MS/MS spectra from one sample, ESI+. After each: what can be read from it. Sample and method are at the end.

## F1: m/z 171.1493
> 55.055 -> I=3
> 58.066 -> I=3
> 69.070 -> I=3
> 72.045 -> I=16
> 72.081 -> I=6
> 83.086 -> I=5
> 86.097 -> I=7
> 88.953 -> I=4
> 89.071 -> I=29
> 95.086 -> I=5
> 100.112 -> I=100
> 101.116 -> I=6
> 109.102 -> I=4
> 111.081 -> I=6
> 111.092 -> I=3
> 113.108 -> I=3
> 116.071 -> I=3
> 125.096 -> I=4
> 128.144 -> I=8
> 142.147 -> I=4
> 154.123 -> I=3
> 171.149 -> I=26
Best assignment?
Ion C9H19N2O+, likely [M+H]+ of C9H18N2O; structure open. Confidence 0.92. Eluted at 6.1 min.
Chance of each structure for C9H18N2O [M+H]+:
- 3-amino-N-cyclohexylpropanamide, NCCC(=O)NC1CCCCC1, p=4%
- 1-Cyclohexyl-3-ethylurea, CCNC(=O)NC1CCCCC1, p=4%
- 2-amino-N-cyclohexylpropanamide, CC(N)C(=O)NC1CCCCC1, p=3%
- other, p=89%
Assigned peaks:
- 72.045: C3H6NO+ loss of C6H13N
- 72.081: C4H10N+ loss of C5H9NO
- 83.086: C6H11+ loss of C3H8N2O
- 86.097: C5H12N+ loss of C4H7NO
- 89.071: C3H9N2O+ loss of C6H10
- 95.086: C7H11+ loss of C2H8N2O
- 100.112: C6H14N+ loss of C3H5NO
- 111.081: C7H11O+ loss of C2H8N2
- 125.096: C8H13O+ loss of CH6N2
- 128.144: C8H18N+ loss of HNCO
- 171.149: C9H19N2O+ (precursor)

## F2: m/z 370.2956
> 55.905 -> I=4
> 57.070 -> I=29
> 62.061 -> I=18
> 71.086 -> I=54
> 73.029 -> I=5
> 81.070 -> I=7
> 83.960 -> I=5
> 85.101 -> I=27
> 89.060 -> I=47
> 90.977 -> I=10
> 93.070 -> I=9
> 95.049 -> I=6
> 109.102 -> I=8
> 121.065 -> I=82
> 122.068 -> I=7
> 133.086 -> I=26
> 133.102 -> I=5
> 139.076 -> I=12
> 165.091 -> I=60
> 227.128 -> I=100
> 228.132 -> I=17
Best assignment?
Composition C21H40NO4+; not identified further. Class: Phenol ethers. Confidence 1.00. Eluted at 5.9 min.
Assigned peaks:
- 57.070: C4H9+
- 71.086: C5H11+
- 73.029: C3H5O2+
- 81.070: C6H9+
- 85.101: C6H13+
- 93.070: C7H9+
- 95.049: C6H7O+
- 109.102: C8H13+
- 121.065: C8H9O+
- 133.102: C10H13+
- 139.076: C8H11O2+
- 165.091: C10H13O2+
- 227.128: C12H19O4+

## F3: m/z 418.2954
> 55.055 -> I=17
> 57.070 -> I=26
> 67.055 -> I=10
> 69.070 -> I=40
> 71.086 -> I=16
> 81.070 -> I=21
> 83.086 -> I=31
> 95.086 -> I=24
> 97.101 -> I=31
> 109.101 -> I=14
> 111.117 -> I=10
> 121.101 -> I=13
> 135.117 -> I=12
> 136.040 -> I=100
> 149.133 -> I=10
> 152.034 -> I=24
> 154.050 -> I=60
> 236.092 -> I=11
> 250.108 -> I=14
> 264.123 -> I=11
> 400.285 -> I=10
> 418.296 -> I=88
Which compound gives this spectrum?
Composition C25H40NO4+; not identified further. Confidence 1.00. Eluted at 5.9 min.
Assigned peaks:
- 55.055: C4H7+
- 57.070: C4H9+
- 67.055: C5H7+
- 69.070: C5H9+
- 71.086: C5H11+
- 81.070: C6H9+
- 83.086: C6H11+
- 95.086: C7H11+
- 97.101: C7H13+
- 109.101: C8H13+
- 111.117: C8H15+
- 121.101: C9H13+
- 135.117: C10H15+
- 136.040: C7H6NO2+
- 149.133: C11H17+
- 152.034: C7H6NO3+
- 154.050: C7H8NO3+
- 236.092: C12H14NO4+
- 250.108: C13H16NO4+
- 264.123: C14H18NO4+
- 400.285: C25H38NO3+ loss of H2O
- 418.296: C25H40NO4+ (precursor)

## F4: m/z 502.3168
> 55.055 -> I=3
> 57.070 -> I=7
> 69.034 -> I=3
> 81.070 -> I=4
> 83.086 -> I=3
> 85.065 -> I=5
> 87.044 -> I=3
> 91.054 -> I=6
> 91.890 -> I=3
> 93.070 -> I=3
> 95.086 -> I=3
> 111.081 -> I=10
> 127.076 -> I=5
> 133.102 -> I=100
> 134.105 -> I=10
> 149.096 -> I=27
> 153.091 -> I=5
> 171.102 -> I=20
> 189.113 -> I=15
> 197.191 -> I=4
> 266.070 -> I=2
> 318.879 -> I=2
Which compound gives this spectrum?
[M+NH4]+ of C29H40O6; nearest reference CCCc1ccc(C2OC(C(O)CO)C3OC(c4ccc(CCC)cc4)OC(CCC)C3O2)cc1, or a close isomer. Eluted at 6.3 min.
Assigned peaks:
- 85.065: C5H9O+
- 91.054: C7H7+
- 133.102: C10H13+
- 149.096: C10H13O+
- 153.091: C9H13O2+
- 171.102: C9H15O3+
- 189.113: C9H17O4+

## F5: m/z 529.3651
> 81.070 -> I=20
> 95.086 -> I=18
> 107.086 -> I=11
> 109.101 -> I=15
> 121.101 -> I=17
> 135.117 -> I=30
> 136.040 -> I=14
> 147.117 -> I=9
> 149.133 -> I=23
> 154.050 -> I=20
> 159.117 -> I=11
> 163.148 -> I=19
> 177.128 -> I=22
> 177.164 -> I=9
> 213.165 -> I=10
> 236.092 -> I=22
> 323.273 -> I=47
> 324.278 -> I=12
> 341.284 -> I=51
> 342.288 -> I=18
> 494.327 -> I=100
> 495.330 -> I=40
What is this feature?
Ion C31H49N2O5+, likely [M+NH4]+ of C31H45NO5; structure open. Class: Steroids and steroid derivatives. Confidence 0.92. Eluted at 5.8 min.
Chance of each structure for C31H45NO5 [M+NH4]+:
- CC(CCC(=O)Nc1ccc(O)c(C(=O)O)c1)C1CCC2C3CCC4CC(O)CCC4(C)C3CCC12C (in silico), p=15%
- CC(CCC(=O)Nc1ccc(O)c(C(=O)O)c1)C1CCC2C3C(O)CC4CCCCC4(C)C3CCC12C, p=6%
- other, p=79%
Assigned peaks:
- 81.070: C6H9+
- 95.086: C7H11+
- 107.086: C8H11+
- 109.101: C8H13+
- 121.101: C9H13+
- 135.117: C10H15+
- 136.040: C7H6NO2+
- 147.117: C11H15+
- 149.133: C11H17+
- 154.050: C7H8NO3+
- 159.117: C12H15+
- 163.148: C12H19+
- 177.128: C12H17O+
- 177.164: C13H21+
- 213.165: C16H21+
- 236.092: C12H14NO4+
- 323.273: C24H35+
- 341.284: C24H37O+
- 494.327: C31H44NO4+ loss of H2O + NH3

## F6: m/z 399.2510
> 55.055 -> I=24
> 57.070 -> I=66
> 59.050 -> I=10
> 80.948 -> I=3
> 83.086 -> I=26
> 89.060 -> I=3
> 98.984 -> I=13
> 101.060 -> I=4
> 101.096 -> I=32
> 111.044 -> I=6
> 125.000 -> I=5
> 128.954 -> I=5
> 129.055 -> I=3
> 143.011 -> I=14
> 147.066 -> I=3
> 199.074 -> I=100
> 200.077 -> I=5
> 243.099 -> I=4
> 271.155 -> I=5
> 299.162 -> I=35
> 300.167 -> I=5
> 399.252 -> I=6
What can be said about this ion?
Tri(butoxyethyl)phosphate, CCCCOCCOP(=O)(OCCOCCCC)OCCOCCCC; C18H39O7P, [M+H]+. No standard was run. Class: Organic phosphoric acids and derivatives. Confidence 0.95. Eluted at 5.6 min.
Chance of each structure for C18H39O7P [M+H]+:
- Tri(butoxyethyl)phosphate, CCCCOCCOP(=O)(OCCOCCCC)OCCOCCCC, p=95%
- other, p=5%
Assigned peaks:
- 55.055: C4H7+
- 57.070: C4H9+ (piece *CCCC)
- 59.050: C3H7O+
- 83.086: C6H11+
- 98.984: H4O4P+
- 101.096: C6H13O+ (piece *CCOCCCC)
- 111.044: C6H7O2+
- 125.000: C2H6O4P+
- 143.011: C2H8O5P+
- 199.074: C6H16O5P+
- 299.162: C12H28O6P+ (piece *OP(=O)(OCCOCCCC)OCCOCCCC)
- 399.252: C18H40O7P+ (precursor)

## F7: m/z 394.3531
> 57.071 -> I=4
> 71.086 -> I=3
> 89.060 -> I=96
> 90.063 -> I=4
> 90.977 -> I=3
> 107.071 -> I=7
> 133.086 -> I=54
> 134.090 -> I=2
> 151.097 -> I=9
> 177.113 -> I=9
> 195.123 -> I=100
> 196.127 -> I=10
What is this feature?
Ion C21H48NO5+, likely [M+NH4]+ of C21H44O5; structure open. Class: Organooxygen compounds. Confidence 0.98. Eluted at 6.3 min.
Chance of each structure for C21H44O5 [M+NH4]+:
- 2-[2-[2-(2-tridecoxyethoxy)ethoxy]ethoxy]ethanol, CCCCCCCCCCCCCOCCOCCOCCOCCO, p=13%
- 2-[2-[2-(2-tridecan-7-yloxyethoxy)ethoxy]ethoxy]ethanol, CCCCCCC(CCCCCC)OCCOCCOCCOCCO, p=6%
- CCCCCCCCCCCC(C)OCCOCCOCCOCCO (in silico), p=4%
- other, p=77%
Assigned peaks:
- 57.071: C4H9+
- 107.071: C4H11O3+
- 151.097: C6H15O4+
- 195.123: C8H19O5+

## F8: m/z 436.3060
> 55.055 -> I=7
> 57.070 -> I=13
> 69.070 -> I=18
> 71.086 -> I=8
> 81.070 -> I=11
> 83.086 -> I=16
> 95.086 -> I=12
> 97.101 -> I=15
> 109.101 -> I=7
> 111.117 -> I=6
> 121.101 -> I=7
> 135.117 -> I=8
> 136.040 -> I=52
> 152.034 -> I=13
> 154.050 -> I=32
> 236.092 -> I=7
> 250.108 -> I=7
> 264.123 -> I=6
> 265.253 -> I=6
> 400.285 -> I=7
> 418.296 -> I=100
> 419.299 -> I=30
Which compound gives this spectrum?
Composition C25H42NO5+; not identified further. Confidence 1.00. Eluted at 5.9 min.
Assigned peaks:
- 55.055: C4H7+
- 57.070: C4H9+
- 69.070: C5H9+
- 71.086: C5H11+
- 81.070: C6H9+
- 83.086: C6H11+
- 95.086: C7H11+
- 97.101: C7H13+
- 109.101: C8H13+
- 111.117: C8H15+
- 121.101: C9H13+
- 135.117: C10H15+
- 136.040: C7H6NO2+
- 152.034: C7H6NO3+
- 154.050: C7H8NO3+
- 236.092: C12H14NO4+
- 250.108: C13H16NO4+
- 264.123: C14H18NO4+
- 265.253: C18H33O+
- 400.285: C25H38NO3+ loss of 2 H2O
- 418.296: C25H40NO4+ loss of H2O

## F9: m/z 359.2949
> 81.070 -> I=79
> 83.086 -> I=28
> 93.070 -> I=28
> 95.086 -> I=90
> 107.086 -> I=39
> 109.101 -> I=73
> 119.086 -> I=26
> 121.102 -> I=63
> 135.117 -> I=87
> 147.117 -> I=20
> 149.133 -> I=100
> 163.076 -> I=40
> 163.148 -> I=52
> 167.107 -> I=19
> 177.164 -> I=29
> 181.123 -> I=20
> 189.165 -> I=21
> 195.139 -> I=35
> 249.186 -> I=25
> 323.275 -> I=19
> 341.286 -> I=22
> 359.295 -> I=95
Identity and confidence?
Neutral formula C24H40O3 ([M+H-H2O]+); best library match Lithocholic acid, SMILES CC(CCC(=O)O)C1CCC2C3CCC4CC(O)CCC4(C)C3CCC12C. Eluted at 5.7 min.
Assigned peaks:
- 81.070: C6H9+
- 83.086: C6H11+
- 93.070: C7H9+
- 95.086: C7H11+
- 107.086: C8H11+
- 109.101: C8H13+
- 119.086: C9H11+
- 121.102: C9H13+
- 135.117: C10H15+
- 147.117: C11H15+
- 149.133: C11H17+
- 163.148: C12H19+
- 167.107: C10H15O2+
- 177.164: C13H21+
- 181.123: C11H17O2+
- 189.165: C14H21+
- 195.139: C12H19O2+
- 249.186: C16H25O2+
- 323.275: C24H35+ loss of 2 H2O
- 341.286: C24H37O+ loss of H2O
- 359.295: C24H39O2+ (precursor)

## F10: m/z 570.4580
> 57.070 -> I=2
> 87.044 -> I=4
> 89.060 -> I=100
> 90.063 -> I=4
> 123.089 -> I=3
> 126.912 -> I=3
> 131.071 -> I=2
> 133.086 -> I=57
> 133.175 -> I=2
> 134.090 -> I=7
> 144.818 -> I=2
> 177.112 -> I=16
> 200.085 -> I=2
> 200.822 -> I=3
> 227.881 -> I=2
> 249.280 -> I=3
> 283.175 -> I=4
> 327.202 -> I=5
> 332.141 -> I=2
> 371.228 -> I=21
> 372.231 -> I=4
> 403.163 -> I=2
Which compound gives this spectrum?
Ion C29H64NO9+, likely [M+NH4]+ of C29H60O9; structure open. Confidence 0.96. Eluted at 6.2 min.
Chance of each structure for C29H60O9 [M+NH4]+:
- CCCCCCCCCCCC(C)OCCOCCOCCOCCOCCOCCOCCOCCO, p=26%
- CCCCCCCCCCCCCOCCOCCOCCOCCOCCOCCOCCOCCO, p=14%
- CCCCCCCCCCC(CC)OCCOCCOCCOCCOCCOCCOCCOCCO (in silico), p=4%
- CCCCCCC(CCCCCC)OCCOCCOCCOCCOCCOCCOCCOCCO (in silico), p=3%
- other, p=53%
Assigned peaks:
- 89.060: C4H9O2+
- 133.086: C6H13O3+
- 177.112: C8H17O4+
- 327.202: C14H31O8+
- 371.228: C16H35O9+

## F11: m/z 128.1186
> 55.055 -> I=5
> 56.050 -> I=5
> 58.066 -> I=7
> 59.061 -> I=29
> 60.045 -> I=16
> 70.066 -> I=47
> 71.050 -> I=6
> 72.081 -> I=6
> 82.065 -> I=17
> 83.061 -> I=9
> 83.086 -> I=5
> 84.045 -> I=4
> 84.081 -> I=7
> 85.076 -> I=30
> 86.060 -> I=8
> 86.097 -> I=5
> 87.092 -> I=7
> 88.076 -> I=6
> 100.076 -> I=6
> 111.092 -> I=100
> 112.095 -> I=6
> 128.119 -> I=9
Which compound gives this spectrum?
Composition C6H14N3+; not identified further. Confidence 1.00. Eluted at 6.6 min.
Chance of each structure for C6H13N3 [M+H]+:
- 2-(2-methyl-4,5-dihydroimidazol-1-yl)ethanamine, CC1=NCCN1CCN, p=10%
- other, p=90%
Assigned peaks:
- 55.055: C4H7+ loss of C2H7N3
- 56.050: C3H6N+ loss of C3H8N2
- 58.066: C3H8N+ loss of C3H6N2
- 59.061: C2H7N2+ loss of C4H7N
- 70.066: C4H8N+ loss of C2H6N2
- 72.081: C4H10N+ loss of C2H4N2
- 82.065: C5H8N+ loss of CH6N2
- 83.061: C4H7N2+ loss of C2H7N
- 84.081: C5H10N+ loss of CH4N2
- 85.076: C4H9N2+ loss of C2H5N
- 86.097: C5H12N+ loss of CH2N2
- 87.092: C4H11N2+ loss of C2H3N
- 111.092: C6H11N2+ loss of NH3
- 128.119: C6H14N3+ (precursor)

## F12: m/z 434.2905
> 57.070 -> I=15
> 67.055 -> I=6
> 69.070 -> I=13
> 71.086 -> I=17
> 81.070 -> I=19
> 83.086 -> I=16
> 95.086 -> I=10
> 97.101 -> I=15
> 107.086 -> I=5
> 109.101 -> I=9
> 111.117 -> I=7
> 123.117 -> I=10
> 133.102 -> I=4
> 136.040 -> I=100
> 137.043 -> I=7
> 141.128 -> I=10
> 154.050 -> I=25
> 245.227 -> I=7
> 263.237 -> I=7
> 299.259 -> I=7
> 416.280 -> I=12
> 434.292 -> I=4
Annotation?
Composition C25H40NO5+; not identified further. Class: Benzene and substituted derivatives. Confidence 1.00. Eluted at 6.1 min.
Assigned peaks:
- 57.070: C4H9+
- 67.055: C5H7+
- 69.070: C5H9+
- 71.086: C5H11+
- 81.070: C6H9+
- 83.086: C6H11+
- 95.086: C7H11+
- 97.101: C7H13+
- 107.086: C8H11+
- 109.101: C8H13+
- 111.117: C8H15+
- 123.117: C9H15+
- 133.102: C10H13+
- 136.040: C7H6NO2+
- 141.128: C9H17O+
- 154.050: C7H8NO3+
- 245.227: C18H29+
- 263.237: C18H31O+
- 299.259: C18H35O3+
- 416.280: C25H38NO4+ loss of H2O
- 434.292: C25H40NO5+ (precursor)

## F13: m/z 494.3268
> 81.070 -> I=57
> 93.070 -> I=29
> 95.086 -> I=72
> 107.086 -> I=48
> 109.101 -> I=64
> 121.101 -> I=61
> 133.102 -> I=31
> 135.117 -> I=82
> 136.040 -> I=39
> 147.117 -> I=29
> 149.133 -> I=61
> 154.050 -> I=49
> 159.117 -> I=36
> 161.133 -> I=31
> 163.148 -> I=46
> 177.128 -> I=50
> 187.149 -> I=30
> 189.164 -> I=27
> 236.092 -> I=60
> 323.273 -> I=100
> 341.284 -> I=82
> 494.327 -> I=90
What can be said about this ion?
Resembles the [M+H]+ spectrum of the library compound (CC(CCC(=O)O)C1CCC2C3CCC4CC(Nc5cc(C(=O)O)ccc5O)CCC4(C)C3CCC12C, m/z 512.3370); the precursor differs by -H2O. Ion formula C31H44NO4+. The formula is firmer than the structure. Eluted at 5.8 min.
Assigned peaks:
- 81.070: C6H9+
- 93.070: C7H9+
- 95.086: C7H11+
- 107.086: C8H11+
- 109.101: C8H13+
- 121.101: C9H13+
- 133.102: C10H13+
- 135.117: C10H15+
- 136.040: C7H6NO2+
- 147.117: C11H15+
- 149.133: C11H17+
- 154.050: C7H8NO3+
- 159.117: C12H15+
- 161.133: C12H17+
- 163.148: C12H19+
- 177.128: C12H17O+
- 187.149: C14H19+
- 189.164: C14H21+
- 323.273: C24H35+
- 341.284: C24H37O+
- 494.327: C31H44NO4+ (precursor)

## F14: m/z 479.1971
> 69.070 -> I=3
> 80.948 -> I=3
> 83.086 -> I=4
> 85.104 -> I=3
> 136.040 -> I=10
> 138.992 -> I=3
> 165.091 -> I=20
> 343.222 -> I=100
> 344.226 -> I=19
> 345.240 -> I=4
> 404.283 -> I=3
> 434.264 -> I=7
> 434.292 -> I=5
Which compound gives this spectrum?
Not annotated. Eluted at 6.1 min.

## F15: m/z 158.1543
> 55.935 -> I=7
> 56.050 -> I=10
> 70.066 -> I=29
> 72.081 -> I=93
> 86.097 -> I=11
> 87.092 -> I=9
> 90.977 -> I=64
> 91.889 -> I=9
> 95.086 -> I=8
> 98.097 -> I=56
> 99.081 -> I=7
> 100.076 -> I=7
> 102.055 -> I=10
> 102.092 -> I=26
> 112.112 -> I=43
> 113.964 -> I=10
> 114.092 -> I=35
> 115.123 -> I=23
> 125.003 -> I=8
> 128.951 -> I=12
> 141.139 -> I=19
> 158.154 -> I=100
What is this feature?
Ion C9H20NO+, likely [M+H]+ of C9H19NO; structure open. Confidence 0.90. Eluted at 5.8 min.
Assigned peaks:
- 56.050: C3H6N+
- 70.066: C4H8N+ loss of C5H12O
- 72.081: C4H10N+ loss of C5H10O
- 86.097: C5H12N+ loss of C4H8O
- 95.086: C7H11+ loss of C2H9NO
- 98.097: C6H12N+ loss of C3H8O
- 99.081: C6H11O+ loss of C3H9N
- 100.076: C5H10NO+ loss of C4H10
- 102.092: C5H12NO+ loss of C4H8
- 112.112: C7H14N+ loss of C2H6O
- 114.092: C6H12NO+ loss of C3H8
- 158.154: C9H20NO+ (precursor)

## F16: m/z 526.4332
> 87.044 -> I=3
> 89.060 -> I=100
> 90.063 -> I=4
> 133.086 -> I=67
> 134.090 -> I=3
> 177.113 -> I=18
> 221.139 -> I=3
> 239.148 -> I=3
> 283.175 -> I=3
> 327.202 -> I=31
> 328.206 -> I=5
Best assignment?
Ion C27H60NO8+, likely [M+NH4]+ of C27H56O8; structure open. Confidence 0.98. Eluted at 6.2 min.
Chance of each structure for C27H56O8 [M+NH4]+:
- CCCCCCCCCCCCCOCCOCCOCCOCCOCCOCCOCCO, p=19%
- CCCCCCCCCCCC(C)OCCOCCOCCOCCOCCOCCOCCO (in silico), p=10%
- other, p=71%
Assigned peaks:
- 327.202: C14H31O8+

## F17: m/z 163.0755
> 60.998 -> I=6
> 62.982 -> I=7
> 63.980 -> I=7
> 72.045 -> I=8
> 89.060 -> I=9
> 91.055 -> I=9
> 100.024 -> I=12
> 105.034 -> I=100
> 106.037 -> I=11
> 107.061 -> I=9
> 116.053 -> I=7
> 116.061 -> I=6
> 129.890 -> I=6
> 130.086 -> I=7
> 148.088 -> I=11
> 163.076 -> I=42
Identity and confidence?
Composition C10H11O2+; not identified further. May be an in-source fragment. Confidence 1.00. Eluted at 5.6 min.
Assigned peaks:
- 91.055: C7H7+ loss of C3H4O2
- 105.034: C7H5O+ loss of C3H6O
- 163.076: C10H11O2+ (precursor)

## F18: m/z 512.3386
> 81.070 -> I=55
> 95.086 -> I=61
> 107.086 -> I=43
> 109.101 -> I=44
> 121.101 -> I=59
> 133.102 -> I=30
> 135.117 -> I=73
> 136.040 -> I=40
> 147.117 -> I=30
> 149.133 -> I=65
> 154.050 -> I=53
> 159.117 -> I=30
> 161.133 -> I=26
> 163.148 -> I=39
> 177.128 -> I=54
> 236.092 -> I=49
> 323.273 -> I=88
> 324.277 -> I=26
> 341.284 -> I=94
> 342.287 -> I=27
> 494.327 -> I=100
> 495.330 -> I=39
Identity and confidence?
Composition C31H46NO5+; not identified further. Class: Steroids and steroid derivatives. Confidence 0.98. Eluted at 5.8 min.
Assigned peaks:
- 81.070: C6H9+
- 95.086: C7H11+
- 107.086: C8H11+
- 109.101: C8H13+
- 121.101: C9H13+
- 133.102: C10H13+
- 135.117: C10H15+
- 136.040: C7H6NO2+
- 147.117: C11H15+
- 149.133: C11H17+
- 154.050: C7H8NO3+
- 159.117: C12H15+
- 161.133: C12H17+
- 163.148: C12H19+
- 177.128: C12H17O+
- 236.092: C12H14NO4+
- 323.273: C24H35+
- 341.284: C24H37O+
- 494.327: C31H44NO4+ loss of H2O

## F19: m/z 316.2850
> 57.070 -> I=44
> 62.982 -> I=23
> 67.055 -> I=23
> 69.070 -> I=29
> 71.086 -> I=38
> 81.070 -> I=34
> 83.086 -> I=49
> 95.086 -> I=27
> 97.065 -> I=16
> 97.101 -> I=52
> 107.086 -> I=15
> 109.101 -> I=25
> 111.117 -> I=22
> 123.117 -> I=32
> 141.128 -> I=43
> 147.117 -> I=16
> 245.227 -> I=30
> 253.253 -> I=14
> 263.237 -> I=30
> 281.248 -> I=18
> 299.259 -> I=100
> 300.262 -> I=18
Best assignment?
Ion C18H38NO3+, likely [M+NH4]+ of C18H34O3; structure open. Class: Fatty Acyls. Confidence 0.97. Eluted at 6.1 min.
Chance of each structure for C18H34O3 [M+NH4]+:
- 10-Oxooctadecanoic acid, CCCCCCCCC(=O)CCCCCCCCC(=O)O, p=30%
- FA 18:1+1O, CCCCCCCCC1OC1CCCCCCCC(=O)O, p=11%
- other, p=59%
Assigned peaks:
- 57.070: C4H9+
- 67.055: C5H7+
- 69.070: C5H9+
- 71.086: C5H11+
- 81.070: C6H9+
- 83.086: C6H11+
- 95.086: C7H11+
- 97.065: C6H9O+
- 97.101: C7H13+
- 107.086: C8H11+
- 109.101: C8H13+
- 111.117: C8H15+
- 123.117: C9H15+
- 141.128: C9H17O+
- 147.117: C11H15+
- 245.227: C18H29+ loss of H9NO3
- 253.253: C17H33O+ loss of CH5NO2
- 263.237: C18H31O+ loss of 2 H2O + NH3
- 281.248: C18H33O2+ loss of H2O + NH3
- 299.259: C18H35O3+ loss of NH3

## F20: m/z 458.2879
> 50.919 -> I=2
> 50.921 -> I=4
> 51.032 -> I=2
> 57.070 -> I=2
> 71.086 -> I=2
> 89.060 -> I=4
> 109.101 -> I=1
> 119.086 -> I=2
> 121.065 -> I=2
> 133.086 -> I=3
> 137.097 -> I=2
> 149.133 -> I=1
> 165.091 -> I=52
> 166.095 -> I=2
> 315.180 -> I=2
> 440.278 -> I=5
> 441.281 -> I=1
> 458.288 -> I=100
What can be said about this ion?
Ion C25H41NNaO5+, likely [M+Na]+ of C25H41NO5; structure open. Class: Benzene and substituted derivatives. This ion alone may not settle the call. Confidence 0.93. Eluted at 5.9 min.
Assigned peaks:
- 165.091: C10H13O2+
- 440.278: C25H39NNaO4+ loss of H2O
- 458.288: C25H41NNaO5+ (precursor)

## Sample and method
Organism: Homo sapiens
Instrument: Q Exactive
Study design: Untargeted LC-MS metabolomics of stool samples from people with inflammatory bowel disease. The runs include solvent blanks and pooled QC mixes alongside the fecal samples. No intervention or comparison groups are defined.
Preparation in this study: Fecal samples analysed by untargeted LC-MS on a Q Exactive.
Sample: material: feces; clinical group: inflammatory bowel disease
Data set: IBD Stool Samples Metabolomics
